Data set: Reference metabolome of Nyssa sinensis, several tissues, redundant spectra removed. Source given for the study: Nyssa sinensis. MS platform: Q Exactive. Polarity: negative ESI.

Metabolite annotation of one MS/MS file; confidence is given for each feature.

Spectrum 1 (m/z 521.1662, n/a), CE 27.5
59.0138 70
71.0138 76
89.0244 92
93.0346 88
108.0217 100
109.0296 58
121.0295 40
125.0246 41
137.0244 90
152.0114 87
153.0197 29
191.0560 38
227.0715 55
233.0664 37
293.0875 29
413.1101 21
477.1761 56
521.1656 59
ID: Best formula C25H30O12 as [M-H]-; not identified further.
Annotated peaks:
- 521.1656 = precursor
- 477.1761 = C24H29O10-
- 413.1101 = C18H21O11-
- 293.0875 = C11H17O9-
- 233.0664 = C9H13O7-
- 227.0715 = C14H11O3-
- 191.0560 = C7H11O6-
- 153.0197 = C7H5O4-
- 152.0114 = C7H4O4-•
- 137.0244 = C7H5O3-
- 125.0246 = C6H5O3-
- 121.0295 = C7H5O2-
- 109.0296 = C6H5O2-
- 108.0217 = C6H4O2-•
- 93.0346 = C6H5O-
- 89.0244 = C3H5O3-
- 71.0138 = C3H3O2-
- 59.0138 = C2H3O2-

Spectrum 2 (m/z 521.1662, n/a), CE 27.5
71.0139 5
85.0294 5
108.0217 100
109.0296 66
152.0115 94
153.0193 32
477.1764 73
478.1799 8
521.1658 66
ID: C25H29O12-; most likely C25H30O12 as [M-H]-. No structure assigned. Estimated probability 0.98.
Annotated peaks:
- 521.1658 = precursor
- 477.1764 = C24H29O10-
- 153.0193 = C7H5O4-
- 152.0115 = C7H4O4-•
- 109.0296 = C6H5O2-
- 108.0217 = C6H4O2-•
- 85.0294 = C4H5O2-
- 71.0139 = C3H3O2-

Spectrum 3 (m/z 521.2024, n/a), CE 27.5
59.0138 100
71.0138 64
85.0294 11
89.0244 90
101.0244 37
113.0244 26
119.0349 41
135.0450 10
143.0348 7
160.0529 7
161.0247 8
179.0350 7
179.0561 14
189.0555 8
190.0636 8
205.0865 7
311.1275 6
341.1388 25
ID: Level 3: related to the [M-H]- ion of 2-(4-Methoxyphenyl)ethyl 6-O-alpha-L-arabinopyranosyl-beta-D-glucopyranoside, COc1ccc(CCOC2OC(COC3OCC(O)C(O)C3O)C(O)C(O)C2O)cc1, with +C6H4 (+76.0313 Da). Ion C26H33O11-, neutral C26H34O11. Treat the relationship as a lead only.
Annotated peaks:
- 189.0555 = C11H9O3-
- 143.0348 = C6H7O4-
- 135.0450 = C8H7O2-
- 119.0349 = C4H7O4-
- 113.0244 = C5H5O3-
- 101.0244 = C4H5O3-
- 89.0244 = C3H5O3-
- 85.0294 = C4H5O2-
- 71.0138 = C3H3O2-
- 59.0138 = C2H3O2-

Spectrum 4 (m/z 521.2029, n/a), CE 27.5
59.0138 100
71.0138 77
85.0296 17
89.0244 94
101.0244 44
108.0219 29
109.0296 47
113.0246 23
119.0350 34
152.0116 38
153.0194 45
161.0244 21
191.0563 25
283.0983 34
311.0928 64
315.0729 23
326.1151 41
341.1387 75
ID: C26H33O11-; most likely C26H34O11 as [M-H]-. No structure assigned. Estimated probability 0.96.
Annotated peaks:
- 315.0729 = C13H15O9-
- 311.0928 = C18H15O5-
- 283.0983 = C17H15O4-
- 191.0563 = C7H11O6-
- 161.0244 = C9H5O3-
- 153.0194 = C7H5O4-
- 152.0116 = C7H4O4-•
- 119.0350 = C4H7O4-
- 113.0246 = C5H5O3-
- 109.0296 = C6H5O2-
- 108.0219 = C6H4O2-•
- 101.0244 = C4H5O3-
- 89.0244 = C3H5O3-
- 85.0296 = C4H5O2-
- 71.0138 = C3H3O2-
- 59.0138 = C2H3O2-

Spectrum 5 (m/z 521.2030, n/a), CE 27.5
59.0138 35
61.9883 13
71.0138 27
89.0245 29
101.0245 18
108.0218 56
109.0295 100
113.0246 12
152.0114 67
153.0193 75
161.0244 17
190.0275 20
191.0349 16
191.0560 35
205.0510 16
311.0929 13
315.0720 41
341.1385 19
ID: The ion is C26H33O11-. Estimated probability 0.97.
Annotated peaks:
- 315.0720 = C13H15O9-
- 311.0929 = C18H15O5-
- 205.0510 = C11H9O4-
- 191.0560 = C7H11O6-
- 191.0349 = C10H7O4-
- 190.0275 = C10H6O4-•
- 161.0244 = C9H5O3-
- 153.0193 = C7H5O4-
- 152.0114 = C7H4O4-•
- 113.0246 = C5H5O3-
- 109.0295 = C6H5O2-
- 108.0218 = C6H4O2-•
- 101.0245 = C4H5O3-
- 89.0245 = C3H5O3-
- 71.0138 = C3H3O2-
- 59.0138 = C2H3O2-

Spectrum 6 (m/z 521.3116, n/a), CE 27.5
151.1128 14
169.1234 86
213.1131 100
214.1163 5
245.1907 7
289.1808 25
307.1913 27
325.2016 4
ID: Best formula C29H46O8 as [M-H]-; not identified further.
Annotated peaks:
- 325.2016 = C18H29O5-
- 307.1913 = C18H27O4-
- 289.1808 = C18H25O3-
- 245.1907 = C17H25O-
- 213.1131 = C11H17O4-
- 169.1234 = C10H17O2-
- 151.1128 = C10H15O-

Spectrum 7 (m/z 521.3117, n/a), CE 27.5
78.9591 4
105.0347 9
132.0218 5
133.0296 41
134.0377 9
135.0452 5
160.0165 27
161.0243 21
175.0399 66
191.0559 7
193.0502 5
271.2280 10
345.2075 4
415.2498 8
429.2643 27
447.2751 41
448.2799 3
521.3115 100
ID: The ion is C29H45O8-. Class: Cinnamic acids and derivatives. Estimated probability 1.00.
Annotated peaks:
- 521.3115 = precursor
- 447.2751 = C26H39O6-
- 429.2643 = C26H37O5-
- 415.2498 = C25H35O5-
- 345.2075 = C21H29O4-
- 271.2280 = C16H31O3-
- 193.0502 = C10H9O4-
- 191.0559 = C7H11O6-
- 175.0399 = C10H7O3-
- 161.0243 = C9H5O3-
- 135.0452 = C8H7O2-
- 134.0377 = C8H6O2-•
- 133.0296 = C8H5O2-
- 105.0347 = C7H5O-

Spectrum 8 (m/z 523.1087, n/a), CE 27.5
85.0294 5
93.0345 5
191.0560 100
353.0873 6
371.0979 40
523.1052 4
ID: C23H23O14-; most likely C23H24O14 as [M-H]-. No structure assigned. Class: Organooxygen compounds. Estimated probability 0.98.
Annotated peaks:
- 523.1052 = precursor
- 371.0979 = C16H19O10-
- 353.0873 = C16H17O9-
- 191.0560 = C7H11O6-
- 93.0345 = C6H5O-
- 85.0294 = C4H5O2-

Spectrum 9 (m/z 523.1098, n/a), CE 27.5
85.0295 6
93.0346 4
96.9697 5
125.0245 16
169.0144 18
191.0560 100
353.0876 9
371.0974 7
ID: C23H23O14-; most likely C23H24O14 as [M-H]-. No structure assigned. Class: Organooxygen compounds. Estimated probability 0.98.
Annotated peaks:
- 353.0876 = C16H17O9-
- 191.0560 = C7H11O6-
- 169.0144 = C7H5O5-
- 125.0245 = C6H5O3-
- 93.0346 = C6H5O-
- 85.0295 = C4H5O2-

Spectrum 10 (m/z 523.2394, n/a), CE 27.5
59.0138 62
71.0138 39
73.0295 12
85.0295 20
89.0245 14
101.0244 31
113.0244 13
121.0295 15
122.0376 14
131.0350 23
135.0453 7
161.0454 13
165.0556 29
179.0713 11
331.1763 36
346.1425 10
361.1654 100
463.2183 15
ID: Best ion formula, uncertain: C23H39O13-. Estimated probability 0.78.
Annotated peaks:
- 463.2183 = C21H35O11-
- 361.1654 = C20H25O6-
- 331.1763 = C16H27O7-
- 179.0713 = C10H11O3-
- 165.0556 = C9H9O3-
- 161.0454 = C6H9O5-
- 135.0453 = C8H7O2-
- 131.0350 = C5H7O4-
- 122.0376 = C7H6O2-•
- 121.0295 = C7H5O2-
- 113.0244 = C5H5O3-
- 101.0244 = C4H5O3-
- 89.0245 = C3H5O3-
- 85.0295 = C4H5O2-
- 73.0295 = C3H5O2-
- 71.0138 = C3H3O2-
- 59.0138 = C2H3O2-

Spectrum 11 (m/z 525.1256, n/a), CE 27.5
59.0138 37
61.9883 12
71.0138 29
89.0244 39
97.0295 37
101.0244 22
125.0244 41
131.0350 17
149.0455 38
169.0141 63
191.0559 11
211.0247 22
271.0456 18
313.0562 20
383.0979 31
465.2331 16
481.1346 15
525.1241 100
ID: The ion is C23H25O14-. Estimated probability 0.99.
Annotated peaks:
- 525.1241 = precursor
- 481.1346 = C22H25O12-
- 383.0979 = C17H19O10-
- 313.0562 = C13H13O9-
- 271.0456 = C11H11O8-
- 211.0247 = C9H7O6-
- 191.0559 = C7H11O6-
- 169.0141 = C7H5O5-
- 149.0455 = C5H9O5-
- 131.0350 = C5H7O4-
- 125.0244 = C6H5O3-
- 101.0244 = C4H5O3-
- 97.0295 = C5H5O2-
- 89.0244 = C3H5O3-
- 71.0138 = C3H3O2-
- 59.0138 = C2H3O2-

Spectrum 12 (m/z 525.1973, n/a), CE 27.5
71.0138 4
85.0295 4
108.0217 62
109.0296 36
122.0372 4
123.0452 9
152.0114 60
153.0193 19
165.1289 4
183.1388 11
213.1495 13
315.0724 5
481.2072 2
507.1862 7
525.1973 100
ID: C25H33O12-; most likely C25H34O12 as [M-H]-. No structure assigned. Estimated probability 0.99.
Annotated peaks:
- 525.1973 = precursor
- 481.2072 = C24H33O10-
- 315.0724 = C13H15O9-
- 213.1495 = C12H21O3-
- 183.1388 = C11H19O2-
- 165.1289 = C11H17O-
- 153.0193 = C7H5O4-
- 152.0114 = C7H4O4-•
- 123.0452 = C7H7O2-
- 109.0296 = C6H5O2-
- 108.0217 = C6H4O2-•
- 85.0295 = C4H5O2-
- 71.0138 = C3H3O2-
